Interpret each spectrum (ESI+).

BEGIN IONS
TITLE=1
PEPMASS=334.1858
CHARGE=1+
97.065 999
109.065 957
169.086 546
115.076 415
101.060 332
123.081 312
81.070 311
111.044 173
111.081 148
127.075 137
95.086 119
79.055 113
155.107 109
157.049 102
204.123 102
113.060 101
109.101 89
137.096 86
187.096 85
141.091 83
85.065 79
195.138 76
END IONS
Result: Ion formula C15H28NO7+; adduct and structure open. Confidence 0.97. Eluted at 5.9 min.
Fragment ions: 79.055 C6H7+; 81.070 C6H9+; 85.065 C5H9O+; 95.086 C7H11+; 97.065 C6H9O+; 101.060 C5H9O2+; 109.065 C7H9O+; 109.101 C8H13+; 111.044 C6H7O2+; 111.081 C7H11O+; 113.060 C6H9O2+; 115.076 C6H11O2+; 127.075 C7H11O2+; 141.091 C8H13O2+; 155.107 C9H15O2+; 157.049 C7H9O4+; 169.086 C9H13O3+; 187.096 C9H15O4+; 195.138 C12H19O2+; 204.123 C9H18NO4+

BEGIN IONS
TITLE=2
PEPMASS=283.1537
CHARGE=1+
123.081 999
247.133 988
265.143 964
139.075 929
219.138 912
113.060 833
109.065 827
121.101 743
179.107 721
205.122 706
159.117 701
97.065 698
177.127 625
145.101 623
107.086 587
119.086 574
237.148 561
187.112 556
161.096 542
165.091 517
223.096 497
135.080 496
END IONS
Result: Level 3: related to the [M+H]+ ion of Damsin, C=C1C(=O)OC2C1CCC(C)C1CCC(=O)C12C, with +H2O2 (+34.0055 Da). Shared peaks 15, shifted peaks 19. Likely C15H22O5, observed as [M+H]+. The scaffold is a hypothesis. Eluted at 5.9 min.
Fragment ions: 97.065 C6H9O+; 107.086 C8H11+; 109.065 C7H9O+; 113.060 C6H9O2+; 119.086 C9H11+; 135.080 C9H11O+; 139.075 C8H11O2+; 145.101 C11H13+; 159.117 C12H15+; 161.096 C11H13O+; 165.091 C10H13O2+; 179.107 C11H15O2+; 187.112 C13H15O+; 205.122 C13H17O2+; 219.138 C14H19O2+; 223.096 C12H15O4+; 237.148 C14H21O3+; 247.133 C15H19O3+; 265.143 C15H21O4+

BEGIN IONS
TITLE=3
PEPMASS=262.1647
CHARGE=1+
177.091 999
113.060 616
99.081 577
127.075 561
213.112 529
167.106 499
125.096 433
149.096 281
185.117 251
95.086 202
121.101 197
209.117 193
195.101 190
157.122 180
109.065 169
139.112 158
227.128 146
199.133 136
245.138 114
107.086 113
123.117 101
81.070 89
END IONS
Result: Ion formula C12H24NO5+; adduct and structure open. Confidence 1.00. Eluted at 5.9 min.
Fragment ions: 81.070 C6H9+; 95.086 C7H11+; 99.081 C6H11O+; 107.086 C8H11+; 109.065 C7H9O+; 113.060 C6H9O2+; 127.075 C7H11O2+; 139.112 C9H15O+; 149.096 C10H13O+; 157.122 C9H17O2+; 167.106 C10H15O2+; 177.091 C11H13O2+; 185.117 C10H17O3+; 195.101 C11H15O3+; 199.133 C11H19O3+; 209.117 C12H17O3+; 213.112 C11H17O4+; 227.128 C12H19O4+; 245.138 C12H21O5+

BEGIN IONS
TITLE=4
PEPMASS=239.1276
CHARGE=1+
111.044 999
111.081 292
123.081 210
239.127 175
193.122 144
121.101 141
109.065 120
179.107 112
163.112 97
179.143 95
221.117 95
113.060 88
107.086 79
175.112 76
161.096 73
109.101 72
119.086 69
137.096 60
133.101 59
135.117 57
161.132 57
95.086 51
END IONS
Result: Ion formula C13H19O4+; adduct and structure open. Confidence 0.99. Eluted at 5.9 min.
Fragment ions: 95.086 C7H11+; 107.086 C8H11+; 109.065 C7H9O+; 109.101 C8H13+; 111.044 C6H7O2+; 111.081 C7H11O+; 113.060 C6H9O2+; 119.086 C9H11+; 161.096 C11H13O+; 161.132 C12H17+; 163.112 C11H15O+; 175.112 C12H15O+; 179.107 C11H15O2+; 193.122 C12H17O2+; 221.117 C13H17O3+; 239.127 C13H19O4+ precursor

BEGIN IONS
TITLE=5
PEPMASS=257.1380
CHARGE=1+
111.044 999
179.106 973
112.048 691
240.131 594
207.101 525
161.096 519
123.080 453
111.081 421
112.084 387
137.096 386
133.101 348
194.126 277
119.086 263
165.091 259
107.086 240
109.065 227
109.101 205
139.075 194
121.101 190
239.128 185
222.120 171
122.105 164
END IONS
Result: Ion C13H21O5+, likely [M+H]+ of C13H20O5; structure open. Confidence 0.92. Eluted at 5.9 min.
Fragment ions: 107.086 C8H11+; 109.065 C7H9O+; 109.101 C8H13+; 111.044 C6H7O2+; 111.081 C7H11O+; 119.086 C9H11+; 139.075 C8H11O2+; 161.096 C11H13O+; 165.091 C10H13O2+; 179.106 C11H15O2+; 207.101 C12H15O3+; 239.128 C13H19O4+

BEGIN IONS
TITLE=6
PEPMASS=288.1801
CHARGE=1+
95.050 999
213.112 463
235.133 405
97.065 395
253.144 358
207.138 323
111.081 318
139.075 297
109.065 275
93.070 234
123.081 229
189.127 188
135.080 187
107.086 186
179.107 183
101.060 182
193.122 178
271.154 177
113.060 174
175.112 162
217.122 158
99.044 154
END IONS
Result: Ion formula C14H26NO5+; adduct and structure open. Confidence 1.00. Eluted at 6.0 min.
Fragment ions: 93.070 C7H9+; 95.050 C6H7O+; 97.065 C6H9O+; 99.044 C5H7O2+; 101.060 C5H9O2+; 107.086 C8H11+; 109.065 C7H9O+; 111.081 C7H11O+; 113.060 C6H9O2+; 135.080 C9H11O+; 139.075 C8H11O2+; 175.112 C12H15O+; 179.107 C11H15O2+; 189.127 C13H17O+; 193.122 C12H17O2+; 207.138 C13H19O2+; 213.112 C11H17O4+; 217.122 C14H17O2+; 235.133 C14H19O3+; 253.144 C14H21O4+; 271.154 C14H23O5+

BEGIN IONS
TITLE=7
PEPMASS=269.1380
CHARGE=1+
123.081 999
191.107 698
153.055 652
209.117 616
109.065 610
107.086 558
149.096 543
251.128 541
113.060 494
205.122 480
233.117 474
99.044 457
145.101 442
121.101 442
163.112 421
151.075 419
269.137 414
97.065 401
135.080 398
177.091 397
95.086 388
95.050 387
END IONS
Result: Ion formula C14H21O5+; adduct and structure open. Confidence 1.00. Eluted at 6.0 min.
Fragment ions: 95.050 C6H7O+; 95.086 C7H11+; 97.065 C6H9O+; 99.044 C5H7O2+; 107.086 C8H11+; 109.065 C7H9O+; 113.060 C6H9O2+; 135.080 C9H11O+; 145.101 C11H13+; 149.096 C10H13O+; 151.075 C9H11O2+; 153.055 C8H9O3+; 163.112 C11H15O+; 177.091 C11H13O2+; 191.107 C12H15O2+; 205.122 C13H17O2+; 209.117 C12H17O3+; 233.117 C14H17O3+; 251.128 C14H19O4+; 269.137 C14H21O5+ precursor

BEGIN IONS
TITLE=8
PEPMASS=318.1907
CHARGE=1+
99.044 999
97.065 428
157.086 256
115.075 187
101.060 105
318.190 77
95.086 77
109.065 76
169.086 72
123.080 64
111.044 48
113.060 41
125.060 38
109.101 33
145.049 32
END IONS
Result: Ion formula C15H28NO6+; adduct and structure open. Confidence 0.98. Eluted at 6.0 min.
Fragment ions: 95.086 C7H11+; 97.065 C6H9O+; 99.044 C5H7O2+; 101.060 C5H9O2+; 109.065 C7H9O+; 111.044 C6H7O2+; 113.060 C6H9O2+; 115.075 C6H11O2+; 157.086 C8H13O3+; 169.086 C9H13O3+; 318.190 C15H28NO6+ precursor

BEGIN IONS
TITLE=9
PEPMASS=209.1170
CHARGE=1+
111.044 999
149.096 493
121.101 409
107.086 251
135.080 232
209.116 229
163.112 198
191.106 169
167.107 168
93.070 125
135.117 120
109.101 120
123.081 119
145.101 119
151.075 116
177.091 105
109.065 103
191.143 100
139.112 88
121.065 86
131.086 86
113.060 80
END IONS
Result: Ion formula C12H17O3+; adduct and structure open. Confidence 1.00. Eluted at 6.0 min.
Fragment ions: 93.070 C7H9+; 107.086 C8H11+; 109.065 C7H9O+; 109.101 C8H13+; 111.044 C6H7O2+; 113.060 C6H9O2+; 121.065 C8H9O+; 131.086 C10H11+; 135.080 C9H11O+; 139.112 C9H15O+; 145.101 C11H13+; 149.096 C10H13O+; 151.075 C9H11O2+; 163.112 C11H15O+; 167.107 C10H15O2+; 177.091 C11H13O2+; 191.106 C12H15O2+; 209.116 C12H17O3+ precursor

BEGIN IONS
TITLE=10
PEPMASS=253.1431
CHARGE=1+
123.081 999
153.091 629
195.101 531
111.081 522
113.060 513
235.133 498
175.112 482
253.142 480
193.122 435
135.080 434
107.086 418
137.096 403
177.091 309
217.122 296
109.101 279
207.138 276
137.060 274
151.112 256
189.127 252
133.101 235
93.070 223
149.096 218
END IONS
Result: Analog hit: artemisinin | CC1CCC2C(C)C(=O)OC3OC4(C)CCC1C32OO4 | [M+H-H2O]+ | delta -12.0000 | -C. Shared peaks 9, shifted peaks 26. Ion formula C14H21O4+. The formula is firmer than the structure. Co-elutes with scan 6, which gives this ion as a fragment: possibly formed in the source. Eluted at 6.0 min.
Fragment ions: 93.070 C7H9+; 107.086 C8H11+; 109.101 C8H13+; 111.081 C7H11O+; 113.060 C6H9O2+; 135.080 C9H11O+; 149.096 C10H13O+; 151.112 C10H15O+; 153.091 C9H13O2+; 175.112 C12H15O+; 177.091 C11H13O2+; 189.127 C13H17O+; 193.122 C12H17O2+; 195.101 C11H15O3+; 207.138 C13H19O2+; 217.122 C14H17O2+; 235.133 C14H19O3+; 253.142 C14H21O4+ precursor

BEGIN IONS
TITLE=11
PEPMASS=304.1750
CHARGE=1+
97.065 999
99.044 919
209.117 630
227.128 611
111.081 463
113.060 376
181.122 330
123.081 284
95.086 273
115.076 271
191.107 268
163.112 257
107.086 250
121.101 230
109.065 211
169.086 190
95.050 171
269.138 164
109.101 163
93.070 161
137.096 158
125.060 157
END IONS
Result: Ion formula C14H26NO6+; adduct and structure open. Confidence 1.00. Eluted at 6.0 min.
Fragment ions: 93.070 C7H9+; 95.050 C6H7O+; 95.086 C7H11+; 97.065 C6H9O+; 99.044 C5H7O2+; 107.086 C8H11+; 109.065 C7H9O+; 109.101 C8H13+; 111.081 C7H11O+; 113.060 C6H9O2+; 115.076 C6H11O2+; 125.060 C7H9O2+; 163.112 C11H15O+; 169.086 C9H13O3+; 181.122 C11H17O2+; 191.107 C12H15O2+; 209.117 C12H17O3+; 227.128 C12H19O4+; 269.138 C14H21O5+

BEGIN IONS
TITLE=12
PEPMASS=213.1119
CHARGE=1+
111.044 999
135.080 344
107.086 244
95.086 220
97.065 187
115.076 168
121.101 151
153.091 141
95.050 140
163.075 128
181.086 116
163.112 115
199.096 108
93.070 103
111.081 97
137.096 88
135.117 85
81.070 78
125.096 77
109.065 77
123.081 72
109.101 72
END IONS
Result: Ion formula C11H17O4+; adduct and structure open. Confidence 1.00. Eluted at 6.0 min.
Fragment ions: 81.070 C6H9+; 93.070 C7H9+; 95.050 C6H7O+; 95.086 C7H11+; 97.065 C6H9O+; 107.086 C8H11+; 109.065 C7H9O+; 109.101 C8H13+; 111.044 C6H7O2+; 111.081 C7H11O+; 115.076 C6H11O2+; 135.080 C9H11O+; 153.091 C9H13O2+; 163.075 C10H11O2+; 181.086 C10H13O3+; 199.096 C10H15O4+

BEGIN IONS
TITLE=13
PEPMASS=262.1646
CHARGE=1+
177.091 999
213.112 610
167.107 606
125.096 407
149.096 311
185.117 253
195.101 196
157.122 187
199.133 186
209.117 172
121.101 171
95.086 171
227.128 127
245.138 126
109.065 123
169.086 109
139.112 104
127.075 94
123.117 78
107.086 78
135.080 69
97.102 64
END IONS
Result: Ion C12H24NO5+, likely [M+NH4]+ of C12H20O5; structure open. Confidence 1.00. Eluted at 6.0 min.
Fragment ions: 95.086 C7H11+; 97.102 C7H13+; 107.086 C8H11+; 109.065 C7H9O+; 127.075 C7H11O2+; 135.080 C9H11O+; 139.112 C9H15O+; 149.096 C10H13O+; 157.122 C9H17O2+; 167.107 C10H15O2+; 169.086 C9H13O3+; 177.091 C11H13O2+; 185.117 C10H17O3+; 195.101 C11H15O3+; 199.133 C11H19O3+; 209.117 C12H17O3+; 213.112 C11H17O4+; 227.128 C12H19O4+; 245.138 C12H21O5+

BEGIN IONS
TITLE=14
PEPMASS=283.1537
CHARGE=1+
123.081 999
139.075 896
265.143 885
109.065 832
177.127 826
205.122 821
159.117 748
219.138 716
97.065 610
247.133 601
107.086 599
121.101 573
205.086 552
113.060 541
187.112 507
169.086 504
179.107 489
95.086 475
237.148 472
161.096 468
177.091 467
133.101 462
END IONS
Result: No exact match. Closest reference: Damsin, C=C1C(=O)OC2C1CCC(C)C1CCC(=O)C12C ([M+H]+ 249.1485), shifted by +34.0055 (+H2O2). 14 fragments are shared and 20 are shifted. That gives C15H22O5 ([M+H]+). Treat the relationship as a lead only. Eluted at 6.0 min.
Fragment ions: 95.086 C7H11+; 97.065 C6H9O+; 107.086 C8H11+; 109.065 C7H9O+; 113.060 C6H9O2+; 139.075 C8H11O2+; 159.117 C12H15+; 161.096 C11H13O+; 169.086 C9H13O3+; 177.091 C11H13O2+; 179.107 C11H15O2+; 187.112 C13H15O+; 205.086 C12H13O3+; 205.122 C13H17O2+; 219.138 C14H19O2+; 237.148 C14H21O3+; 247.133 C15H19O3+; 265.143 C15H21O4+

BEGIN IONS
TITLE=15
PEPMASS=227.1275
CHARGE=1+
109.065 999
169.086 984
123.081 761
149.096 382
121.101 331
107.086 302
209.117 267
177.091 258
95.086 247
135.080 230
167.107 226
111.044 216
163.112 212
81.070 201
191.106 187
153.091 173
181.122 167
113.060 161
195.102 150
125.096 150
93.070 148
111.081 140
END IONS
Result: Ion formula C12H19O4+; adduct and structure open. Confidence 1.00. May be an in-source fragment of scan 11. Eluted at 6.0 min.
Fragment ions: 81.070 C6H9+; 93.070 C7H9+; 95.086 C7H11+; 107.086 C8H11+; 109.065 C7H9O+; 111.044 C6H7O2+; 111.081 C7H11O+; 113.060 C6H9O2+; 135.080 C9H11O+; 149.096 C10H13O+; 153.091 C9H13O2+; 163.112 C11H15O+; 167.107 C10H15O2+; 169.086 C9H13O3+; 177.091 C11H13O2+; 181.122 C11H17O2+; 191.106 C12H15O2+; 195.102 C11H15O3+; 209.117 C12H17O3+

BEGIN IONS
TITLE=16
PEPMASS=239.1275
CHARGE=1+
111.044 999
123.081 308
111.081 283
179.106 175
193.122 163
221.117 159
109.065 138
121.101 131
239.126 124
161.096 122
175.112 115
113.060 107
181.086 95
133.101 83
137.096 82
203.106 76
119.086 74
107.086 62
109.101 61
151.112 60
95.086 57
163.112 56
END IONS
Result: Ion formula C13H19O4+; adduct and structure open. Confidence 1.00. Eluted at 6.0 min.
Fragment ions: 95.086 C7H11+; 107.086 C8H11+; 109.065 C7H9O+; 109.101 C8H13+; 111.044 C6H7O2+; 111.081 C7H11O+; 113.060 C6H9O2+; 119.086 C9H11+; 151.112 C10H15O+; 161.096 C11H13O+; 163.112 C11H15O+; 175.112 C12H15O+; 179.106 C11H15O2+; 181.086 C10H13O3+; 193.122 C12H17O2+; 203.106 C13H15O2+; 221.117 C13H17O3+; 239.126 C13H19O4+ precursor

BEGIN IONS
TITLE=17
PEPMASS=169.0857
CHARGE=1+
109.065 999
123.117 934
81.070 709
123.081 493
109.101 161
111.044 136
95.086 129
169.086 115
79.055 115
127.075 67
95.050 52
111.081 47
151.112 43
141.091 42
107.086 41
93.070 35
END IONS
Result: Ion formula C9H13O3+; adduct and structure open. Confidence 0.99. Co-elutes with scan 11, which gives this ion as a fragment: possibly formed in the source. Eluted at 6.0 min.
Fragment ions: 79.055 C6H7+; 81.070 C6H9+; 95.050 C6H7O+; 95.086 C7H11+; 107.086 C8H11+; 109.065 C7H9O+; 111.044 C6H7O2+; 111.081 C7H11O+; 127.075 C7H11O2+; 141.091 C8H13O2+; 169.086 C9H13O3+ precursor

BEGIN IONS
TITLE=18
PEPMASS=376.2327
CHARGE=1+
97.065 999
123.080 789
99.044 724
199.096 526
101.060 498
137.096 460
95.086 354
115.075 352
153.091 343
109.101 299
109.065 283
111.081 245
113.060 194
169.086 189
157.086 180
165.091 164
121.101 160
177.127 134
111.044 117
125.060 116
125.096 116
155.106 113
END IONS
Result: Ion C18H34NO7+, likely [M+NH4]+ of C18H30O7; structure open. Confidence 0.93. Eluted at 6.1 min.
Fragment ions: 95.086 C7H11+; 97.065 C6H9O+; 99.044 C5H7O2+; 101.060 C5H9O2+; 109.065 C7H9O+; 109.101 C8H13+; 111.044 C6H7O2+; 111.081 C7H11O+; 113.060 C6H9O2+; 115.075 C6H11O2+; 125.060 C7H9O2+; 153.091 C9H13O2+; 155.106 C9H15O2+; 157.086 C8H13O3+; 165.091 C10H13O2+; 169.086 C9H13O3+; 177.127 C12H17O+; 199.096 C10H15O4+

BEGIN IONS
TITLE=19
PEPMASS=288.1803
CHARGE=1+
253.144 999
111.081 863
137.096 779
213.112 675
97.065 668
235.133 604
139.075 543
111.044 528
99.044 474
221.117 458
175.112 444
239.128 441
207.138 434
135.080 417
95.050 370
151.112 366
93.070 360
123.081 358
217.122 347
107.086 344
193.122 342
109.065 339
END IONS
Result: Ion formula C14H26NO5+; adduct and structure open. Confidence 1.00. Eluted at 6.1 min.
Fragment ions: 93.070 C7H9+; 95.050 C6H7O+; 97.065 C6H9O+; 99.044 C5H7O2+; 107.086 C8H11+; 109.065 C7H9O+; 111.044 C6H7O2+; 111.081 C7H11O+; 135.080 C9H11O+; 139.075 C8H11O2+; 151.112 C10H15O+; 175.112 C12H15O+; 193.122 C12H17O2+; 207.138 C13H19O2+; 213.112 C11H17O4+; 217.122 C14H17O2+; 221.117 C13H17O3+; 235.133 C14H19O3+; 239.128 C13H19O4+; 253.144 C14H21O4+

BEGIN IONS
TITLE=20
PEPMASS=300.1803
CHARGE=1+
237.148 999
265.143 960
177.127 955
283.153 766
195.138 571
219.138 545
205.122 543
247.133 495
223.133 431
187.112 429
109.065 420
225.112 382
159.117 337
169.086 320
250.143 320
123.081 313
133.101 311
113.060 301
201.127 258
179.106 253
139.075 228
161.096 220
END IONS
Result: Ion formula C15H26NO5+; adduct and structure open. Confidence 1.00. Eluted at 6.1 min.
Fragment ions: 109.065 C7H9O+; 113.060 C6H9O2+; 139.075 C8H11O2+; 159.117 C12H15+; 161.096 C11H13O+; 169.086 C9H13O3+; 177.127 C12H17O+; 179.106 C11H15O2+; 187.112 C13H15O+; 195.138 C12H19O2+; 201.127 C14H17O+; 205.122 C13H17O2+; 219.138 C14H19O2+; 223.133 C13H19O3+; 225.112 C12H17O4+; 237.148 C14H21O3+; 247.133 C15H19O3+; 250.143 C14H20NO3+; 265.143 C15H21O4+; 283.153 C15H23O5+

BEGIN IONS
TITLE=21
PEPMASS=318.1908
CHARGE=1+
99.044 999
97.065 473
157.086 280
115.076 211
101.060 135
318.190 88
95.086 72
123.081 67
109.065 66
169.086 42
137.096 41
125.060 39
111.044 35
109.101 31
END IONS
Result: Ion formula C15H28NO6+; adduct and structure open. Confidence 0.98. Eluted at 6.1 min.
Fragment ions: 95.086 C7H11+; 97.065 C6H9O+; 99.044 C5H7O2+; 101.060 C5H9O2+; 109.065 C7H9O+; 115.076 C6H11O2+; 157.086 C8H13O3+; 169.086 C9H13O3+; 318.190 C15H28NO6+ precursor

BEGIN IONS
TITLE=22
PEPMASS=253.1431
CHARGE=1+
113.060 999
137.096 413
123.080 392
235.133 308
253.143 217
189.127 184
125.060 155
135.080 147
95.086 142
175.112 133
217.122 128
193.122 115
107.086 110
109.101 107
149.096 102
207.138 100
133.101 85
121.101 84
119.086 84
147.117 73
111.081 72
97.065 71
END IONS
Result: Ion formula C14H21O4+; adduct and structure open. Confidence 0.99. May be an in-source fragment of scan 19. Eluted at 6.1 min.
Fragment ions: 95.086 C7H11+; 97.065 C6H9O+; 107.086 C8H11+; 109.101 C8H13+; 111.081 C7H11O+; 113.060 C6H9O2+; 119.086 C9H11+; 125.060 C7H9O2+; 135.080 C9H11O+; 147.117 C11H15+; 149.096 C10H13O+; 175.112 C12H15O+; 189.127 C13H17O+; 193.122 C12H17O2+; 207.138 C13H19O2+; 217.122 C14H17O2+; 235.133 C14H19O3+; 253.143 C14H21O4+ precursor

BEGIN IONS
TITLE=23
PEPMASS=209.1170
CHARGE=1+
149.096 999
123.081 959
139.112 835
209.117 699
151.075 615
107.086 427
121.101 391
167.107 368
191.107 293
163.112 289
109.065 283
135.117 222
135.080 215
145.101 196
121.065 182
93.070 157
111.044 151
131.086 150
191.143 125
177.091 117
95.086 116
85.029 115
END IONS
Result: Ion formula C12H17O3+; adduct and structure open. Confidence 1.00. Eluted at 6.1 min.
Fragment ions: 85.029 C4H5O2+; 93.070 C7H9+; 95.086 C7H11+; 107.086 C8H11+; 109.065 C7H9O+; 111.044 C6H7O2+; 121.065 C8H9O+; 131.086 C10H11+; 135.080 C9H11O+; 139.112 C9H15O+; 145.101 C11H13+; 149.096 C10H13O+; 151.075 C9H11O2+; 163.112 C11H15O+; 167.107 C10H15O2+; 177.091 C11H13O2+; 191.107 C12H15O2+; 209.117 C12H17O3+ precursor

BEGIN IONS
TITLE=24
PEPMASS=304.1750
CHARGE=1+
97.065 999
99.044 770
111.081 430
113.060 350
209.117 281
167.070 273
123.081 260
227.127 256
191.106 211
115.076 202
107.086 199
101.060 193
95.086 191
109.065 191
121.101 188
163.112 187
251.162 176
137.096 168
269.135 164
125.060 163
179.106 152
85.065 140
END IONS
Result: Ion C14H26NO6+, likely [M+NH4]+ of C14H22O6; structure open. Confidence 0.98. Eluted at 6.1 min.
Fragment ions: 85.065 C5H9O+; 95.086 C7H11+; 97.065 C6H9O+; 99.044 C5H7O2+; 101.060 C5H9O2+; 107.086 C8H11+; 109.065 C7H9O+; 111.081 C7H11O+; 113.060 C6H9O2+; 115.076 C6H11O2+; 125.060 C7H9O2+; 163.112 C11H15O+; 167.070 C9H11O3+; 179.106 C11H15O2+; 191.106 C12H15O2+; 209.117 C12H17O3+; 227.127 C12H19O4+

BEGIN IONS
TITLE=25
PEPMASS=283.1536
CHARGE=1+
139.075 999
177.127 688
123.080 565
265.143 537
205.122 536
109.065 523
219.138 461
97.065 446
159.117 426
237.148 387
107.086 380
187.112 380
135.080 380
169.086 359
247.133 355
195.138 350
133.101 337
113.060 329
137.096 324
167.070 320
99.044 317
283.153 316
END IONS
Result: Ion formula C15H23O5+; adduct and structure open. Confidence 1.00. Co-elutes with scan 20, which gives this ion as a fragment: possibly formed in the source. Eluted at 6.1 min.
Fragment ions: 97.065 C6H9O+; 99.044 C5H7O2+; 107.086 C8H11+; 109.065 C7H9O+; 113.060 C6H9O2+; 135.080 C9H11O+; 139.075 C8H11O2+; 159.117 C12H15+; 167.070 C9H11O3+; 169.086 C9H13O3+; 177.127 C12H17O+; 187.112 C13H15O+; 195.138 C12H19O2+; 205.122 C13H17O2+; 219.138 C14H19O2+; 237.148 C14H21O3+; 247.133 C15H19O3+; 265.143 C15H21O4+; 283.153 C15H23O5+ precursor

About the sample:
Source given for the study: environmental samples
Instrument: Q Exactive
Material: seawater dissolved organic matter
Extract: solid-phase extraction, PPL cartridge
Setting: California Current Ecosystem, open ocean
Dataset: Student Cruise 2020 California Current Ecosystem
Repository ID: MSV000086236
